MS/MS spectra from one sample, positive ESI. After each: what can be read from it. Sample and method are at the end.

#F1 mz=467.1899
239.1431 (9) C17H19O+
261.1455 (11) C14H22NaO3+
305.1023 (5)
305.1355 (100) C15H22NaO5+ (loss of C6H10O5)
306.1387 (23)
307.1518 (12) C15H24NaO5+ (loss of C6H8O5)
467.1885 (31) C21H32NaO10+ (precursor)
Best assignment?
C21H32NaO10+; most likely C21H32O10 as [M+Na]+. No structure assigned. tR 192 s.

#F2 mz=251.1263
104.1072 (4)
121.1013 (5) C9H13+ (loss of C3H7NaO4)
137.0963 (6) C9H13O+ (loss of C3H7NaO3)
147.0806 (11) C10H11O+ (loss of C2H9NaO3)
163.1118 (7) C11H15O+ (loss of CH5NaO3)
175.1120 (4) C12H15O+ (loss of H5NaO3)
179.1430 (4)
230.9813 (4)
233.1538 (9)
251.1255 (100) C12H20NaO4+ (precursor)
Annotation?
C12H20NaO4+; most likely C12H20O4 as [M+Na]+. No structure assigned. Likely class: Keto acids and derivatives. This ion alone may not settle the call. tR 198 s.

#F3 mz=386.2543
81.0700 (16) C6H9+
95.0855 (19) C7H11+
105.0700 (16) C8H9+
107.0855 (14) C8H11+
119.0856 (14) C9H11+
133.1014 (20) C10H13+
222.1489 (19) C13H20NO2+ (loss of C7H16O4)
275.1996 (30) C18H27O2+ (loss of C2H9NO4)
292.2267 (100) C18H30NO2+ (loss of C2H6O4)
293.2308 (25)
What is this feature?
The ion is C20H36NO6+. tR 202 s.

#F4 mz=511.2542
130.0654 (12) C9H8N+
227.1182 (72) C14H15N2O+
228.1210 (11)
229.1567 (12) C14H19N3+•
255.0876 (5)
255.1128 (100) C15H15N2O2+
256.1156 (20)
283.1118 (29)
284.1147 (7)
380.1691 (6)
Best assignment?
C27H35N4O6+; most likely C27H34N4O6 as [M+H]+. No structure assigned. tR 207 s.

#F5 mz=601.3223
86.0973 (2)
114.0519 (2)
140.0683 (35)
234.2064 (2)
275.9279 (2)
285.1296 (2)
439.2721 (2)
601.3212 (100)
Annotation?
Unknown. tR 208 s.

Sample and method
Organism: Zea mays with Bacillus subtilis
Mass spectrometer: Q-Exactive
Study design: Corn tissue was incubated with Bacillus subtilis and compared with untreated control corn. Plant tissues were dissected and extracted with methanol for untargeted LC-MS/MS profiling, with samples arranged in multi-well plates.
Preparation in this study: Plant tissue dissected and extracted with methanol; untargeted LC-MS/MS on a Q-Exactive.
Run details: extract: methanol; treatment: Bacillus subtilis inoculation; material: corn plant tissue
Project: Corn-Bacillus Interaction V
Tags: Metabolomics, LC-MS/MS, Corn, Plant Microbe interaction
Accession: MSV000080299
